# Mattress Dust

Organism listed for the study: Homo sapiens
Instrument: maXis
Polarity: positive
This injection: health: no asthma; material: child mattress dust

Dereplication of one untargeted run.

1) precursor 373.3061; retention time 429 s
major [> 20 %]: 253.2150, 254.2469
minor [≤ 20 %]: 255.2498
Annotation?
C20H41N2O4+; most likely C20H40N2O4 as [M+H]+. No structure assigned. Likely class: Carboxylic acids and derivatives. Confidence 0.98.
Peak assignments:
- m/z 253.2150 C16H29O2+
- m/z 254.2469 C16H32NO+
Possible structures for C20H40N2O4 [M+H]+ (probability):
- CCCCCCCCCCCCCC(=O)NCCN(CCO)CC(=O)O, p=55%
- not listed, p=45%

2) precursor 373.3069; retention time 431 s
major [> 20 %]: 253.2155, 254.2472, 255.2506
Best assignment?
C20H41N2O4+; most likely C20H40N2O4 as [M+H]+. No structure assigned. Likely class: Carboxylic acids and derivatives. Confidence 0.97.
Peak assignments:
- m/z 253.2155 C16H29O2+
- m/z 254.2472 C16H32NO+
Possible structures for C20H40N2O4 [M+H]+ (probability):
- CCCCCCCCCCCCCC(=O)NCCN(CCO)CC(=O)O, p=55%
- not listed, p=45%

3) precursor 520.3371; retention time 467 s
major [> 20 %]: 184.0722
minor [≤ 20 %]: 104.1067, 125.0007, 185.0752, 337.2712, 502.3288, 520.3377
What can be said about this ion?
[M+H]+ of LPC 18:2, C26H50NO7P (rule-based lipid annotation).
Peak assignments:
- m/z 104.1067 C5H14NO+
- m/z 125.0007 C2H6O4P+
- m/z 184.0722 C5H15NO4P+
- m/z 337.2712 C21H37O3+
- m/z 502.3288 C26H49NO6P+ (loss of H2O)
- m/z 520.3377 precursor

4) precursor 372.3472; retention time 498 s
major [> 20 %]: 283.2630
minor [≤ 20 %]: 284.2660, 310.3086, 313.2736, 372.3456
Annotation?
Ion formula C22H46NO3+; adduct and structure open. Confidence 0.98.
Peak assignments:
- m/z 283.2630 C18H35O2+ (loss of C4H11NO)
- m/z 310.3086 C20H40NO+ (loss of C2H6O2)
- m/z 313.2736 C19H37O3+ (loss of C3H9N)
- m/z 372.3456 precursor

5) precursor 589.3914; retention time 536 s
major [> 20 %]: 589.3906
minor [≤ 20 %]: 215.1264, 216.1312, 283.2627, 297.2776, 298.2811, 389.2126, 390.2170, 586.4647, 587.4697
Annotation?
Unknown.

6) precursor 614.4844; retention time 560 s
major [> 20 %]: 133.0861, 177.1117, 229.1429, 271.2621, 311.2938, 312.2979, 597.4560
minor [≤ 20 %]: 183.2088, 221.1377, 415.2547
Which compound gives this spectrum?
C31H68NO10+; most likely C31H64O10 as [M+NH4]+. No structure assigned. Likely class: Organooxygen compounds. Confidence 0.97.
Peak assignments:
- m/z 133.0861 C6H13O3+
- m/z 177.1117 C8H17O4+
- m/z 183.2088 C13H27+
- m/z 221.1377 C10H21O5+
- m/z 229.1429 C12H21O4+
- m/z 271.2621 C17H35O2+
- m/z 311.2938 C20H39O2+
- m/z 415.2547 C18H39O10+
- m/z 597.4560 C31H65O10+ (loss of NH3)

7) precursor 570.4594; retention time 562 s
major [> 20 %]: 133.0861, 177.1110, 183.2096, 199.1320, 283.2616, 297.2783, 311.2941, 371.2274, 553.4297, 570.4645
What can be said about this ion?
C29H64NO9+; most likely C29H60O9 as [M+NH4]+. No structure assigned. Likely class: Organooxygen compounds. Confidence 0.95.
Peak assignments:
- m/z 133.0861 C6H13O3+
- m/z 177.1110 C8H17O4+
- m/z 183.2096 C13H27+
- m/z 199.1320 C11H19O3+
- m/z 283.2616 C18H35O2+
- m/z 297.2783 C19H37O2+
- m/z 311.2941 C20H39O2+
- m/z 371.2274 C16H35O9+
- m/z 553.4297 C29H61O9+ (loss of NH3)
Possible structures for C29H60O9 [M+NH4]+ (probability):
- CCCCCCCCCCCCCOCCOCCOCCOCCOCCOCCOCCOCCO, p=28%
- CC(C)CCCCCCCCCCOCCOCCOCCOCCOCCOCCOCCOCCO, p=10%
- not listed, p=62%

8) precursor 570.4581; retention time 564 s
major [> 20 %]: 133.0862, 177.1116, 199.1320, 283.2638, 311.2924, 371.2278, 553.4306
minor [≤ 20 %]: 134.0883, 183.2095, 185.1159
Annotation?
C29H64NO9+; most likely C29H60O9 as [M+NH4]+. No structure assigned. Likely class: Organooxygen compounds. Confidence 0.96.
Peak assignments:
- m/z 133.0862 C6H13O3+
- m/z 177.1116 C8H17O4+
- m/z 183.2095 C13H27+
- m/z 185.1159 C10H17O3+
- m/z 199.1320 C11H19O3+
- m/z 283.2638 C18H35O2+
- m/z 311.2924 C20H39O2+
- m/z 371.2278 C16H35O9+
- m/z 553.4306 C29H61O9+ (loss of NH3)
Possible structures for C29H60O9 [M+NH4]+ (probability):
- CCCCCCCCCCCCCOCCOCCOCCOCCOCCOCCOCCOCCO, p=28%
- CC(C)CCCCCCCCCCOCCOCCOCCOCCOCCOCCOCCOCCO, p=10%
- not listed, p=62%

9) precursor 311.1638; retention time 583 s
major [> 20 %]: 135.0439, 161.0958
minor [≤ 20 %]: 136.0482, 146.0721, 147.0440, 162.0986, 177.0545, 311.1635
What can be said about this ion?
[M+H]+, C20H22O3, COc1ccc(C(=O)CC(=O)c2ccc(C(C)(C)C)cc2)cc1, Avobenzone [level 2]. Class: Phenylpropanoids and polyketides / Linear 1,3-diarylpropanoids.
Peak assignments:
- m/z 135.0439 C8H7O2+ methylenedioxybenzyl or methoxybenzoyl
- m/z 161.0958 C11H13O+ (piece *C(=O)c1ccc(C(C)(C)C)cc1)
- m/z 177.0545 C10H9O3+ (piece *C(=O)CC(=O)c1ccc(OC)cc1)
- m/z 311.1635 precursor

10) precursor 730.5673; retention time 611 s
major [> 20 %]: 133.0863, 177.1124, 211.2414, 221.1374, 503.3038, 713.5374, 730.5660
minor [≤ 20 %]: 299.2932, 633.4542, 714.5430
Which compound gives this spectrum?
C37H80NO12+; most likely C37H76O12 as [M+NH4]+. No structure assigned. Likely class: Organooxygen compounds. Confidence 0.97.
Peak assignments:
- m/z 133.0863 C6H13O3+
- m/z 177.1124 C8H17O4+
- m/z 211.2414 C15H31+
- m/z 221.1374 C10H21O5+
- m/z 299.2932 C19H39O2+
- m/z 503.3038 C22H47O12+
- m/z 713.5374 C37H77O12+ (loss of NH3)
- m/z 714.5430 C36H76NO12+ (loss of CH4)
- m/z 730.5660 precursor
Possible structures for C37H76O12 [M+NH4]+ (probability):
- CCCCCCCCCCCCCCCOCCOCCOCCOCCOCCOCCOCCOCCOCCOCCOCCO, p=44%
- not listed, p=56%

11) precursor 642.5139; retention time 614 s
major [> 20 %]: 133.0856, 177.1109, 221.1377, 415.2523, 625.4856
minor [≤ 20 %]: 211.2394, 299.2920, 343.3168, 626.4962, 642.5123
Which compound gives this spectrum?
C33H72NO10+; most likely C33H68O10 as [M+NH4]+. No structure assigned. Likely class: Organooxygen compounds. Confidence 0.99.
Peak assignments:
- m/z 133.0856 C6H13O3+
- m/z 177.1109 C8H17O4+
- m/z 211.2394 C15H31+
- m/z 221.1377 C10H21O5+
- m/z 299.2920 C19H39O2+
- m/z 343.3168 C21H43O3+
- m/z 415.2523 C18H39O10+
- m/z 625.4856 C33H69O10+ (loss of NH3)
- m/z 642.5123 precursor
Possible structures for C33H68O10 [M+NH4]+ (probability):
- CCCCCCCCCCCCCCCOCCOCCOCCOCCOCCOCCOCCOCCOCCO, p=45%
- not listed, p=55%

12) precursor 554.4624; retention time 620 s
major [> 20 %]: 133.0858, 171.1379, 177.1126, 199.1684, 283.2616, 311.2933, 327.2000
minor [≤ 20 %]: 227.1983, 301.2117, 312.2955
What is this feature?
C29H64NO8+; most likely C29H60O8 as [M+NH4]+. No structure assigned. Confidence 0.96.
Peak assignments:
- m/z 171.1379 C10H19O2+
- m/z 199.1684 C12H23O2+
- m/z 227.1983 C14H27O2+
- m/z 283.2616 C18H35O2+
- m/z 327.2000 C14H31O8+
Possible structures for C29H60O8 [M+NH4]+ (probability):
- CCCCCCCCCCCCCCCOCCOCCOCCOCCOCCOCCOCCO, p=20%
- not listed, p=80%
